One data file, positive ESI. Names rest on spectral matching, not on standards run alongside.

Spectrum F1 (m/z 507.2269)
105.0335 302 C7H5O+ benzoyl, 117.0699 191 C9H9+, 122.0602 64 C7H8NO+ (*NC(=O)c1ccccc1), 134.0974 48 C9H12N+, 224.1065 185 C15H14NO+ (*C(Cc1ccccc1)NC(=O)c1ccccc1), 225.1085 55, 238.1219 999 C16H16NO+ (*CC(Cc1ccccc1)NC(=O)c1ccccc1), 239.1250 225, 256.1326 112 C16H18NO2+, 257.1366 51
Interpretation: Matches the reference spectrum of Asperphenamate. Formula C32H30N2O4, ion [M+H]+, structure O=C(NC(COC(=O)C(Cc1ccccc1)NC(=O)c1ccccc1)Cc1ccccc1)c1ccccc1. Class: Carboxylic acids and derivatives. It comes off at 8.0 min.

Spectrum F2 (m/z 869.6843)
247.2414 118 C18H31+, 305.2473 111 C20H33O2+, 353.3181 113 C26H41+, 371.3339 134 C26H43O+, 381.3133 327 C27H41O+, 382.3158 127, 399.3244 708 C27H43O2+, 400.3291 250, 417.3346 999 C27H45O3+, 418.3385 368
Interpretation: Composition C54H93O8+; not identified further. Likely class: Prenol lipids. Estimated probability 0.96. It comes off at 9.8 min.

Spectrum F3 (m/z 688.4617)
478.2280 17 C20H33N5NaO7+, 500.3788 20, 546.3875 30, 571.4223 15, 572.4264 12, 617.4238 131, 618.4293 49, 619.4360 11, 688.4608 999 C35H63N5NaO7+ precursor
Interpretation: C35H63N5NaO7+; most likely C35H63N5O7 as [M+Na]+. No structure assigned. Likely class: Peptidomimetics. Estimated probability 0.94. It comes off at 9.1 min.
Structure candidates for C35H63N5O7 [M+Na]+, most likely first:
  CCCCCCCC(C)CC(C)C1OC(=O)C(C)NC(=O)C(C)NC(=O)C(CC(C)C)NC(=O)C(C(C)C)NC(=O)CNC(=O)C1C (in silico) (0.14)
  CC(C)CCCCC(C)(C)CCCC1CC(=O)NCC(=O)NC(C(C)C)C(=O)NC(CC(C)C)C(=O)NC(C)C(=O)NC(C)C(=O)O1 (0.08)
  something else (0.78)

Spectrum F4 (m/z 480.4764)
226.2509 142 C15H32N+, 252.2312 378 C16H30NO+, 252.2686 41 C17H34N+, 253.2323 48, 280.2649 32, 444.4532 30, 462.4661 999 C31H60NO+ loss of H2O, 463.4692 411, 464.4674 47, 480.4731 52 C31H62NO2+ precursor
Interpretation: Composition C31H62NO2+; not identified further. Estimated probability 0.99. It comes off at 12.9 min.

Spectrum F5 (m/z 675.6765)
114.0918 67 C6H12NO+, 123.1199 71, 128.1104 84, 139.1106 71 C9H15O+, 142.1237 67 C8H16NO+, 303.3027 196, 321.3129 292 C22H41O+, 322.3184 86, 338.3418 999 C22H44NO+, 339.3444 260
Interpretation: Composition C44H87N2O2+; not identified further. Likely class: Fatty Acyls. Estimated probability 1.00. It comes off at 11.5 min.

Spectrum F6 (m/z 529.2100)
105.0337 66 C7H5O+, 117.0712 100 C9H9+, 122.0597 63 C7H8NO+, 238.1226 444, 239.1264 43, 260.1039 174, 261.1049 45, 292.0943 999, 293.0983 187, 529.2075 286 C32H30N2NaO4+ precursor
Interpretation: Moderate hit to Asperphenamate, O=C(NC(COC(=O)C(Cc1ccccc1)NC(=O)c1ccccc1)Cc1ccccc1)c1ccccc1; C32H30N2O4 as [M+Na]+. The formula is firmer than the structure. (Organic acids and derivatives > Carboxylic acids and derivatives). It comes off at 8.0 min.

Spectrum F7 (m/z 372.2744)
107.0853 331 C8H11+, 121.1019 557 C9H13+, 135.0799 356 C9H11O+, 135.1161 328 C10H15+, 149.0966 339 C10H13O+, 155.1423 344 C10H19O+, 181.1584 359 C12H21O+ loss of C8H17NO4, 243.2100 399 C18H27+ loss of C2H11NO5, 261.2206 999 C18H29O+ loss of C2H9NO4, 279.2306 374 C18H31O2+ loss of C2H7NO3
Interpretation: C20H38NO5+; most likely C20H37NO5 as [M+H]+. No structure assigned. Likely class: Carboxylic acids and derivatives. Estimated probability 0.89. It comes off at 7.3 min.
Structure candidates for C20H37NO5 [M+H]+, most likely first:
  CCCCCCCCC(O)C1CCC(CCCCC(=O)NCC(=O)O)O1 (in silico) (0.13)
  something else (0.87)

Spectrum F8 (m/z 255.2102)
128.0614 165, 129.0683 89 C10H9+ loss of C9H18, 131.0852 997 C10H11+ loss of C9H16, 132.0893 109, 143.0847 484 C11H11+ loss of C8H16, 144.0870 121, 159.1146 96 C12H15+ loss of C7H12, 173.1317 999 C13H17+ loss of C6H10, 174.1352 171, 185.1321 664 C14H17+ loss of C5H10
Interpretation: Composition C19H27+; not identified further. Estimated probability 0.99. It comes off at 8.9 min.
Structure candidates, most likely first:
  18-Norabieta-8,11,13-trien-4-ol, CC(C)c1ccc2c(c1)CCC1C(C)(O)CCCC21C as [M+H-H2O]+ (0.31)
  CC1=CCCC2(C)c3ccc(C(C)C)cc3CCC12 as [M+H]+ (in silico) (0.06)
  CC1=CCC2(C)c3ccc(C(C)C)cc3CCC2C1 as [M+H]+ (0.04)
  something else (0.59)

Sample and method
Study organism: Homo sapiens
MS platform: maXis
Preparation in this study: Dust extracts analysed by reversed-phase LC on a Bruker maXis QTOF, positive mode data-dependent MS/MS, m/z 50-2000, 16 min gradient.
Data set: Mattress Dust
Tags: asthma
